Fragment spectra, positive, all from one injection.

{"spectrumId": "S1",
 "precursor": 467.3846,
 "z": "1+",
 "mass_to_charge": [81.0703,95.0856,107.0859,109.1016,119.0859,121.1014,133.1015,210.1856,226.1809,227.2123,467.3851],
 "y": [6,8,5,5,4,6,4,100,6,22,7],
 "ann": ["C6H9+","C7H11+","C8H11+","C8H13+","C9H11+","C9H13+","C10H13+","C13H24NO+","C13H24NO2+","C13H27N2O+","C27H51N2O4+ precursor"]}
ID: The ion is C27H51N2O4+. Confidence 0.98. RT = 629 s

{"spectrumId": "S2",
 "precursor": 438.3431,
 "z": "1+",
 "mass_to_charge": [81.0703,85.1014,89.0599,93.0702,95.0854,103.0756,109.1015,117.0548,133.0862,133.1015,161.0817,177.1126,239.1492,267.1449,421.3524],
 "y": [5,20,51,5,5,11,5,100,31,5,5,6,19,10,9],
 "ann": ["C6H9+","C6H13+","C4H9O2+","C7H9+","C7H11+","C5H11O2+","C8H13+","C5H9O3+","C6H13O3+","C10H13+","C7H13O4+","C8H17O4+","C10H23O6+","C11H23O7+",""]}
ID: Likely formula C22H44O7 ([M+NH4]+, ion C22H48NO7+). Confidence 0.96. RT = 660 s.
Structure candidates for C22H44O7 [M+NH4]+, most likely first: CCCCCCCCCCCOCCOCCOCCOCCOCC(=O)OC (in silico), p=0.17; not listed, p=0.83

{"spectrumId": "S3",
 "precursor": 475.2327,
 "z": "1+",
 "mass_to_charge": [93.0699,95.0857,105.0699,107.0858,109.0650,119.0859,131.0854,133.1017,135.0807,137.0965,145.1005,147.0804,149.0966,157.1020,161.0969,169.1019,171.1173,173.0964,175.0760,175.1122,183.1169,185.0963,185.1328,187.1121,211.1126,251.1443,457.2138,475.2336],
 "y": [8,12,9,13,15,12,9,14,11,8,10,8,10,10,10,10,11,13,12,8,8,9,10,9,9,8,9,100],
 "ann": ["C7H9+","C7H11+","C8H9+","C8H11+","C7H9O+","C9H11+","C10H11+","C10H13+","C9H11O+","C9H13O+","C11H13+","C10H11O+","C10H13O+","C12H13+","C11H13O+","C13H13+","C13H15+","C12H13O+","C11H11O2+","C12H15O+","C14H15+","C13H13O+","C14H17+","C13H15O+","C15H15O+","C18H19O+","","C26H35O8+ precursor"]}
ID: The ion is C26H35O8+. Confidence 0.98. RT = 571 s.
Structure candidates for C26H34O8 [M+H]+, most likely first: Terreustoxin E, C=C1CC2C3(C)CCC(=O)C(C)(C)C3C(=O)C(O)C2(C)C2(C(=O)OC)C(=O)C(C)OC(=O)C12C, p=0.15; Picrasin A, COC1=CC(C)C2CC3OC(=O)CC4C(C)(C(=O)C5COC(=O)C5)CC(O)C(C2(C)C1=O)C34C, p=0.14; Terretonin D, C=C1CC2C3(C)CCC(=O)C(C)(C)C3C(=O)C(O)C2(C)C2C(=O)OC(C)(C(=O)OC)C(=O)C12C, p=0.09; not listed, p=0.62

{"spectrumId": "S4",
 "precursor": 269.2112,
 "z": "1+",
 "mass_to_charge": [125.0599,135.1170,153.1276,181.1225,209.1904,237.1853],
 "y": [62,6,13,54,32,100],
 "ann": ["C7H9O2+","C10H15+","C10H17O+","C11H17O2+ loss of C5H12O","C14H25O+ loss of C2H4O2","C15H25O2+ loss of CH4O"]}
ID: The ion is C16H29O3+. Confidence 0.99. RT = 637 s

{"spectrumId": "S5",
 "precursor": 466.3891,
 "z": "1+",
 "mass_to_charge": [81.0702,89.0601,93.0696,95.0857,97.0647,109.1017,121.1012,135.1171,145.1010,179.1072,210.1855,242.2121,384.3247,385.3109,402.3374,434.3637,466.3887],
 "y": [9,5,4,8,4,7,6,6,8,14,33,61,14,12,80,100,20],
 "ann": ["C6H9+","","C7H9+","C7H11+","C6H9O+","C8H13+","C9H13+","C10H15+","C11H13+","C11H15O2+","C13H24NO+","C14H28NO2+","","C26H41O2+ loss of C2H11NO2","C26H44NO2+ loss of C2H8O2","C27H48NO3+ loss of CH4O","C28H52NO4+ precursor"]}
ID: The ion is C28H52NO4+. Confidence 1.00. RT = 683 s

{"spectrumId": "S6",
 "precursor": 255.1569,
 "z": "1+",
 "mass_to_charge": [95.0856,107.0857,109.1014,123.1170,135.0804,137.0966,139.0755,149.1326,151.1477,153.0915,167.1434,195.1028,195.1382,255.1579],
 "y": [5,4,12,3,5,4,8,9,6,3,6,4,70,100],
 "ann": ["C7H11+","C8H11+","C8H13+","C9H15+","C9H11O+","C9H13O+","C8H11O2+","C11H17+","C11H19+","C9H13O2+","C11H19O+ loss of CH5NaO3","","C12H19O2+ loss of H5NaO2","C12H24NaO4+ precursor"]}
ID: Ion formula probably C12H24NaO4+. Confidence 0.80. RT = 514 s

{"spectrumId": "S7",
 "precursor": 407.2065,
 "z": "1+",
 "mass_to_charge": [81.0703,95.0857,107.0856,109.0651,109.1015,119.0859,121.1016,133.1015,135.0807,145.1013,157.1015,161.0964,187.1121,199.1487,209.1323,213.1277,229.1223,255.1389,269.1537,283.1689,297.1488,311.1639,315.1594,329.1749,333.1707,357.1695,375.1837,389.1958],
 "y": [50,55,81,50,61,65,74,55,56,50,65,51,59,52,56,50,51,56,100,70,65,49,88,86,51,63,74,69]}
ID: Unknown. RT = 557 s

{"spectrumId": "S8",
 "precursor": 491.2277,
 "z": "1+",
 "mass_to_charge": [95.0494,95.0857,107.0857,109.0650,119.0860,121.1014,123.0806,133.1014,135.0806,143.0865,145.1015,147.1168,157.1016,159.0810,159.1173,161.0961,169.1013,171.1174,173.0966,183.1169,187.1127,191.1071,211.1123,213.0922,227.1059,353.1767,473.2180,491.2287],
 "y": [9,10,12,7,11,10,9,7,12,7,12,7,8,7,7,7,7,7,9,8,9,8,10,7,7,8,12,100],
 "ann": ["C6H7O+","C7H11+","C8H11+","C7H9O+","C9H11+","C9H13+","C8H11O+","C10H13+","C9H11O+","C11H11+","C11H13+","C11H15+","C12H13+","C11H11O+","C12H15+","C11H13O+","C13H13+","C13H15+","C12H13O+","C14H15+","C13H15O+","C12H15O2+","C15H15O+","C14H13O2+","","","C26H33O8+ loss of H2O","C26H35O9+ precursor"]}
ID: The ion is C26H35O9+. Confidence 0.97. RT = 553 s

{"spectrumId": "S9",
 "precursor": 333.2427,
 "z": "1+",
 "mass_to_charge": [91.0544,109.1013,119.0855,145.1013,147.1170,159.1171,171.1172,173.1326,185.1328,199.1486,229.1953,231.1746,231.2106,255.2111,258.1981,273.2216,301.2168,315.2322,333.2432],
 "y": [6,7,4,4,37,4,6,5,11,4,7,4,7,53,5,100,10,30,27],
 "ann": ["","C8H13+","C9H11+","C11H13+","C11H15+","C12H15+","","C13H17+","C14H17+","C15H19+","C17H25+","","C17H27+","C19H27+ loss of C2H6O3","","C19H29O+ loss of C2H4O2","C20H29O2+ loss of CH4O","C21H31O2+ loss of H2O","C21H33O3+ precursor"]}
ID: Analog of Steviol (C=C1CC23CCC4C(C)(C(=O)O)CCCC4(C)C2CCC1(O)C3); mass difference +14.0157, +CH2. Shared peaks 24, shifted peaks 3. Formula C21H32O3, [M+H]+. The formula is firmer than the structure. RT = 652 s

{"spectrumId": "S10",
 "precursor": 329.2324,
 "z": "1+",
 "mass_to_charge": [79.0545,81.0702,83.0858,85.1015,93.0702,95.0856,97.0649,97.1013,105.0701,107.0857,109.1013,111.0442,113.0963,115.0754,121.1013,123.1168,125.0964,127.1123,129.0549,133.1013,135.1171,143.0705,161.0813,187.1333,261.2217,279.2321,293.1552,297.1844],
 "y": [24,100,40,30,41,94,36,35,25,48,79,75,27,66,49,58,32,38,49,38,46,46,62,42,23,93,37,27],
 "ann": ["C6H7+","C6H9+","C6H11+","C6H13+","C7H9+","C7H11+","C6H9O+","C7H13+","C8H9+","C8H11+","C8H13+","C6H7O2+","C7H13O+","C6H11O2+","C9H13+","C9H15+","C8H13O+","C8H15O+","C6H9O3+","C10H13+","C10H15+","C7H11O3+","C7H13O4+","C10H19O3+","","","",""]}
ID: The ion is C18H33O5+. Confidence 0.96. RT = 638 s

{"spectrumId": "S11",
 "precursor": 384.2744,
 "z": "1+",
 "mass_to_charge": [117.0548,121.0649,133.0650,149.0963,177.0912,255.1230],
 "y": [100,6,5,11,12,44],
 "ann": ["C5H9O3+","C8H9O+","C9H9O+","C10H13O+","C11H13O2+","C13H19O5+"]}
ID: Likely formula C21H34O5 ([M+NH4]+, ion C21H38NO5+). Likely class: Benzene and substituted derivatives. Confidence 0.99. RT = 650 s.
Structure candidates for C21H34O5 [M+NH4]+, most likely first: COC(=O)COCCOCCOc1ccc(C(C)(C)CC(C)(C)C)cc1 (in silico), p=0.17; not listed, p=0.83

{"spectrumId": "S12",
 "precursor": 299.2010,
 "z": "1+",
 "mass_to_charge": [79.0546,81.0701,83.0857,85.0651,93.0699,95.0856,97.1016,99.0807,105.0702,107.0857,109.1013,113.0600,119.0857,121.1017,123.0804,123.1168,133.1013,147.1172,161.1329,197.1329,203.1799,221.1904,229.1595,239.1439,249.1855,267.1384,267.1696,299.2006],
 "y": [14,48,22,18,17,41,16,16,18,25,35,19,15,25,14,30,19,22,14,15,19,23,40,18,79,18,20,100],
 "ann": ["C6H7+","C6H9+","C6H11+","C5H9O+","C7H9+","C7H11+","C7H13+","C6H11O+","C8H9+","C8H11+","C8H13+","C6H9O2+","C9H11+","C9H13+","C8H11O+","C9H15+","C10H13+","C11H15+","C12H17+","C15H17+","C15H23+ loss of C5H4O2","","C16H21O+ loss of C4H6O","C17H19O+ loss of C3H8O","C16H25O2+ loss of C4H2","","","C20H27O2+ precursor"]}
ID: The ion is C20H27O2+. Confidence 1.00. RT = 625 s

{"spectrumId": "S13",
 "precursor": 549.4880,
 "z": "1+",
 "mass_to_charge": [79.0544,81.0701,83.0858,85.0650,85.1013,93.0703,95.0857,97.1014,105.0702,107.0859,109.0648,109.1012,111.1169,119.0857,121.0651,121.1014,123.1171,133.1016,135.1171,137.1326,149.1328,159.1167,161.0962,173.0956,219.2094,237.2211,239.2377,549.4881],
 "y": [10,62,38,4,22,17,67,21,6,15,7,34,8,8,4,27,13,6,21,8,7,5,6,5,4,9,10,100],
 "ann": ["C6H7+","C6H9+","C6H11+","C5H9O+","C6H13+","C7H9+","C7H11+","C7H13+","C8H9+","C8H11+","C7H9O+","C8H13+","C8H15+","C9H11+","C8H9O+","C9H13+","C9H15+","C10H13+","C10H15+","C10H17+","C11H17+","C12H15+","C11H13O+","C12H13O+","","C16H29O+","C16H31O+","C35H65O4+ precursor"]}
ID: The ion is C35H65O4+. Likely class: Glycerolipids. Confidence 1.00. RT = 621 s

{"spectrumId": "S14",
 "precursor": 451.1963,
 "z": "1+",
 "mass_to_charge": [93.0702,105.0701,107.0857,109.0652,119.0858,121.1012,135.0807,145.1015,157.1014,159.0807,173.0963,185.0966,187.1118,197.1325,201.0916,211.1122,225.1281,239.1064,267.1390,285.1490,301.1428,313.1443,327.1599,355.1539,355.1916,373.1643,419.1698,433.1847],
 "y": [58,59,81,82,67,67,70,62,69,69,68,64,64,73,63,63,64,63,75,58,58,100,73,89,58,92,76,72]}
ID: Unassigned. RT = 470 s

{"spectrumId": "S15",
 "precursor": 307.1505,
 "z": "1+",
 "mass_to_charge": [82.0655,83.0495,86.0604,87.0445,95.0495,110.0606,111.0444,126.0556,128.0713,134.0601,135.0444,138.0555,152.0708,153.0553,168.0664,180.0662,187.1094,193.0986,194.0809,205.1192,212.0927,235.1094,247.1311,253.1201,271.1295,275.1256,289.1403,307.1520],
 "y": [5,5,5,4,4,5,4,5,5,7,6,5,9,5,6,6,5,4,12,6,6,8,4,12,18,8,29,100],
 "ann": ["C5H8N+","C5H7O+","C4H8NO+","C4H7O2+","C6H7O+","C6H8NO+","C6H7O2+","C6H8NO2+","C6H10NO2+","C8H8NO+","C8H7O2+","C7H8NO2+","C8H10NO2+","C8H9O3+","C8H10NO3+","C9H10NO3+","","","C10H12NO3+","C8H17N2O4+","C10H14NO4+ loss of C2H9NO3","","","","C12H19N2O5+ loss of 2 H2O","","C12H21N2O6+ loss of H2O","C12H23N2O7+ precursor"]}
ID: Likely formula C12H22N2O7 ([M+H]+, ion C12H23N2O7+). Confidence 0.93. RT = 51 s

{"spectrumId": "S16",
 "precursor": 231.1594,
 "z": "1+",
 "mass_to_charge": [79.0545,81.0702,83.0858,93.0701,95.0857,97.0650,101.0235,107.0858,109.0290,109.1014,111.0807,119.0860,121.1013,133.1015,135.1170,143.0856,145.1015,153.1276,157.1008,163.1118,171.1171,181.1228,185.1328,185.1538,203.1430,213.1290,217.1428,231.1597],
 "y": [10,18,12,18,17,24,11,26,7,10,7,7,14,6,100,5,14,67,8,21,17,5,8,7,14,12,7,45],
 "ann": ["C6H7+","C6H9+","C6H11+","C7H9+","C7H11+","C6H9O+","C4H5O3+","C8H11+","C6H5O2+","C8H13+","C7H11O+","C9H11+","C9H13+","C10H13+ loss of C2H10O4","C10H15+ loss of C2H8O4","C11H11+ loss of CH12O4","C11H13+ loss of CH10O4","C10H17O+ loss of C2H6O3","","C11H15O+ loss of CH8O3","","C11H17O2+ loss of CH6O2","","C11H21O2+ loss of CH2O2","","","C11H21O4+ loss of CH2","C12H23O4+ precursor"]}
ID: The ion is C12H23O4+. Confidence 1.00. RT = 613 s

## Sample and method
Source given for the study: environmental samples
Mass spectrometer: Q Exactive
Extract: solid phase extraction (PPL), methanol
Material: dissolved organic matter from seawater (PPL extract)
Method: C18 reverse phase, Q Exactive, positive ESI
Dataset: Lab ETNP 2017 and 2018
Accession: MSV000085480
